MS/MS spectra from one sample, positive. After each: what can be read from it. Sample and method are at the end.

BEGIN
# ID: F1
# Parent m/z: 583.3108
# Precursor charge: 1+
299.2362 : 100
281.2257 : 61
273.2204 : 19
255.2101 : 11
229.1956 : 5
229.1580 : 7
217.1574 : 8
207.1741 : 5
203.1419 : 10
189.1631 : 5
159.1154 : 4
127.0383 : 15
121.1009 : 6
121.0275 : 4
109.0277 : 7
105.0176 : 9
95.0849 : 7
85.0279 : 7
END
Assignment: Ion C30H47O11+, likely [M+H]+ of C30H46O11; structure open. RT = 12.0 min.
Peak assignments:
85.0279 C4H5O2+
95.0849 C7H11+
105.0176 C3H5O4+
109.0277 C6H5O2+
121.0275 C7H5O2+
121.1009 C9H13+
127.0383 C6H7O3+
159.1154 C12H15+
189.1631 C14H21+
203.1419 C14H19O+
207.1741 C14H23O+
217.1574 C15H21O+
229.1580 C16H21O+
255.2101 C19H27+
273.2204 C19H29O+
281.2257 C21H29+
299.2362 C21H31O+

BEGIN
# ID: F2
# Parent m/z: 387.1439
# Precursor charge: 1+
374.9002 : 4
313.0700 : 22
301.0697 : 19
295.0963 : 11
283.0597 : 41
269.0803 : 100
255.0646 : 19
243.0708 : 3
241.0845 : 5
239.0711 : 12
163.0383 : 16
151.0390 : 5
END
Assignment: The ion is C21H23O7+. RT = 12.0 min.
Peak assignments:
151.0390 C8H7O3+
163.0383 C9H7O3+
241.0845 C15H13O3+ (loss of C6H10O4)
255.0646 C15H11O4+ (loss of C6H12O3)
269.0803 C16H13O4+ (loss of C5H10O3)
283.0597 C16H11O5+ (loss of C5H12O2)
301.0697 C16H13O6+ (loss of C5H10O)
313.0700 C17H13O6+ (loss of C4H10O)

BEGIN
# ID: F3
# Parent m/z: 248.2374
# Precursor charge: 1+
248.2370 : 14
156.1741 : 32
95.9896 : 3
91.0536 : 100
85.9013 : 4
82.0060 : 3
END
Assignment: The ion is C17H30N+. Class: Benzene and substituted derivatives. RT = 12.1 min.
Peak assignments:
91.0536 C7H7+ (loss of C10H23N)
156.1741 C10H22N+ (loss of C7H8)
248.2370 C17H30N+ precursor

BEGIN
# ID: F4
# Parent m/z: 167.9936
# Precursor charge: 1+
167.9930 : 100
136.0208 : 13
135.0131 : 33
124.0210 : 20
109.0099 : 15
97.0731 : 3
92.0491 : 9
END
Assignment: Level 2: 2-Mercaptobenzothiazole | C7H5NS2 | [M+H]+ | Sc1nc2ccccc2s1. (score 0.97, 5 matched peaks). RT = 12.1 min.
Peak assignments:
92.0491 C6H6N+ (loss of CS2)
109.0099 C6H5S+ (loss of CHNS)
124.0210 C6H6NS+ (loss of CS)
135.0131 C7H5NS+•
136.0208 C7H6NS+ (loss of S)
167.9930 C7H6NS2+ precursor

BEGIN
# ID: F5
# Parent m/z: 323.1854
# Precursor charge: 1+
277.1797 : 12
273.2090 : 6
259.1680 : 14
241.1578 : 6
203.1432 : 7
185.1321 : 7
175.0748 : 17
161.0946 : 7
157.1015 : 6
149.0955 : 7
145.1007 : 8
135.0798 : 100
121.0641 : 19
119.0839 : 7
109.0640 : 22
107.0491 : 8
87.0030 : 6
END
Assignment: Ion C18H27O5+, likely [M+H]+ of C18H26O5; structure open. RT = 12.2 min.
Peak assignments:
107.0491 C7H7O+
109.0640 C7H9O+
121.0641 C8H9O+
135.0798 C9H11O+ (loss of C9H16O4)
145.1007 C11H13+ (loss of C7H14O5)
149.0955 C10H13O+ (loss of C8H14O4)
161.0946 C11H13O+ (loss of C7H14O4)
175.0748 C11H11O2+ (loss of C7H16O3)
185.1321 C14H17+ (loss of C4H10O5)
241.1578 C17H21O+ (loss of CH6O4)
259.1680 C17H23O2+ (loss of CH2O2 + H2O)

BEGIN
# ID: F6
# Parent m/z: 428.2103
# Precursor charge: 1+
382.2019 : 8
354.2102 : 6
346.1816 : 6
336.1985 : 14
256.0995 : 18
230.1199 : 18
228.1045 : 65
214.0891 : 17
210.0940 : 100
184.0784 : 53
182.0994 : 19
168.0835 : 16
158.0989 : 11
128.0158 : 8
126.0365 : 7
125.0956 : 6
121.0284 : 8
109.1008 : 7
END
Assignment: Tentative composition C21H34NO6S+. RT = 12.2 min.
Peak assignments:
109.1008 C8H13+
121.0284 C7H5O2+
125.0956 C8H13O+
126.0365 C6H8NS+
128.0158 C5H6NOS+
158.0989 C8H16NS+
168.0835 C9H14NS+
182.0994 C10H16NS+
184.0784 C9H14NOS+
210.0940 C11H16NOS+
214.0891 C10H16NO2S+
228.1045 C11H18NO2S+
230.1199 C11H20NO2S+ (loss of C10H14O4)
256.0995 C12H18NO3S+ (loss of C9H16O3)
336.1985 C19H30NO2S+ (loss of C2H4O4)
346.1816 C20H28NO2S+ (loss of CH6O4)
382.2019 C20H32NO4S+ (loss of CH2O2)

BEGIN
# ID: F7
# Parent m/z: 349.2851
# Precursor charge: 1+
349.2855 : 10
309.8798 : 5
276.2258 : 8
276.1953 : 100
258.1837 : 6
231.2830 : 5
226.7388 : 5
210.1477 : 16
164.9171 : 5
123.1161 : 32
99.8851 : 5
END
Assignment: Ion C21H37N2O2+, likely [M+H]+ of C21H36N2O2; structure open. RT = 12.4 min.
Peak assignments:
123.1161 C9H15+
210.1477 C12H20NO2+ (loss of C9H17N)
276.1953 C17H26NO2+ (loss of C4H11N)
349.2855 C21H37N2O2+ precursor

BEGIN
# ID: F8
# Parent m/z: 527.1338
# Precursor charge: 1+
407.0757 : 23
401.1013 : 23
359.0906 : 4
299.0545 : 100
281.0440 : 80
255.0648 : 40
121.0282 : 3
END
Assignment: Ion C30H23O9+, likely [M+H]+ of C30H22O9; structure open. Class: 2-arylbenzofuran flavonoids. RT = 12.6 min.
Peak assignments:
255.0648 C15H11O4+
281.0440 C16H9O5+
299.0545 C16H11O6+
Chance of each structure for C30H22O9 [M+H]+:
Daphnodorin A, O=C(c1c(O)cc(O)cc1O)c1c(-c2ccc(O)cc2)oc2cc(O)c3c(c12)OC(c1ccc(O)cc1)CC3, p=0.48
something else, p=0.52

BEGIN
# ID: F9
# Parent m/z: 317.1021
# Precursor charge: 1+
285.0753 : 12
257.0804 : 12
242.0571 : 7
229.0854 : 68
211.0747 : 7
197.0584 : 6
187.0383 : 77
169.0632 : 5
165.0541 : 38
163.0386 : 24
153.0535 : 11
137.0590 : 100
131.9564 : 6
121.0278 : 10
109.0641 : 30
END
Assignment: Ion C17H17O6+, likely [M+H]+ of C17H16O6; structure open. RT = 12.6 min.
Peak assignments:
109.0641 C7H9O+
121.0278 C7H5O2+ (loss of C10H12O4)
137.0590 C8H9O2+ (loss of C9H8O4)
153.0535 C8H9O3+ (loss of C9H8O3)
163.0386 C9H7O3+ (loss of C8H10O3)
165.0541 C9H9O3+ (loss of C8H8O3)
169.0632 C12H9O+ (loss of C5H8O5)
187.0383 C11H7O3+ (loss of C6H10O3)
197.0584 C13H9O2+ (loss of C4H8O4)
211.0747 C14H11O2+ (loss of C3H6O4)
229.0854 C14H13O3+ (loss of C3H4O3)
257.0804 C15H13O4+ (loss of C2H4O2)
285.0753 C16H13O5+ (loss of CH4O)

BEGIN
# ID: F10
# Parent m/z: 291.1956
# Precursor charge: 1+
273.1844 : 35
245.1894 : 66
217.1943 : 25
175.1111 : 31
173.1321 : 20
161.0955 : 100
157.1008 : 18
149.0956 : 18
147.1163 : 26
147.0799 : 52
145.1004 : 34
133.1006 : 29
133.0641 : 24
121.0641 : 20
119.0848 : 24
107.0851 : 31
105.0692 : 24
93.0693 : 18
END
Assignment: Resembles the [M+H-H2O]+ spectrum of 7-hydroxy-1,4a-dimethyl-9-oxo-7-propan-2-yl-2,3,4,4b,5,6,10,10a-octahydrophenanthrene-1-carboxylic acid (CC(C)C1(O)C=C2C(=O)CC3C(C)(C(=O)O)CCCC3(C)C2CC1, m/z 317.2111); the precursor differs by -C2H2. That gives C18H27O3+. The link is tentative. RT = 12.7 min.
Peak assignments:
93.0693 C7H9+ (loss of C11H18O3)
105.0692 C8H9+ (loss of C10H18O3)
107.0851 C8H11+ (loss of C10H16O3)
119.0848 C9H11+ (loss of C9H16O3)
121.0641 C8H9O+ (loss of C10H18O2)
133.0641 C9H9O+ (loss of C9H18O2)
133.1006 C10H13+ (loss of C8H14O3)
145.1004 C11H13+ (loss of C7H14O3)
147.0799 C10H11O+ (loss of C8H16O2)
147.1163 C11H15+ (loss of C7H12O3)
149.0956 C10H13O+ (loss of C8H14O2)
157.1008 C12H13+ (loss of C6H14O3)
161.0955 C11H13O+ (loss of C7H14O2)
173.1321 C13H17+ (loss of C5H10O3)
175.1111 C12H15O+ (loss of C6H12O2)
217.1943 C16H25+ (loss of C2H2O3)
245.1894 C17H25O+ (loss of CH2O2)
273.1844 C18H25O2+ (loss of H2O)

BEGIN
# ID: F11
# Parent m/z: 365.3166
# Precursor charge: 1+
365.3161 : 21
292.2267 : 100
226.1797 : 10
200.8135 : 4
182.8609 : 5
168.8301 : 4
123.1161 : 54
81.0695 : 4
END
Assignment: Ion C22H41N2O2+, likely [M+H]+ of C22H40N2O2; structure open. RT = 12.8 min.
Peak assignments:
123.1161 C9H15+
226.1797 C13H24NO2+ (loss of C9H17N)
292.2267 C18H30NO2+ (loss of C4H11N)
365.3161 C22H41N2O2+ precursor
Chance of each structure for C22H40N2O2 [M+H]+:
CCC(C)(CC)C1C(=O)N(C2CC(C)(C)NC(C)(C)C2)C(=O)C1C(C)C, p=0.06
CCCCCCCCCC1CC(=O)N(C2CC(C)(C)NC(C)(C)C2)C1=O (in silico), p=0.04
something else, p=0.90

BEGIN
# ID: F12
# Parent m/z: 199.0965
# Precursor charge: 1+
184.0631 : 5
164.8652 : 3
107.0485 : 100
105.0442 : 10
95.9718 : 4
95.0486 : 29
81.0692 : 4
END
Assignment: Ion C10H15O4+, likely [M+H]+ of C10H14O4; structure open. RT = 12.9 min.
Peak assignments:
95.0486 C6H7O+ (loss of C4H8O3)
107.0485 C7H7O+ (loss of C3H8O3)

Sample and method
Species: Sorghum bicolor
MS platform: Orbitrap Fusion
Run details: strain: accession PI56; method: HSS T3 reversed-phase LC, positive ESI, Orbitrap Fusion; material: root
Study: Sorghum Root Metabolomics
Accession: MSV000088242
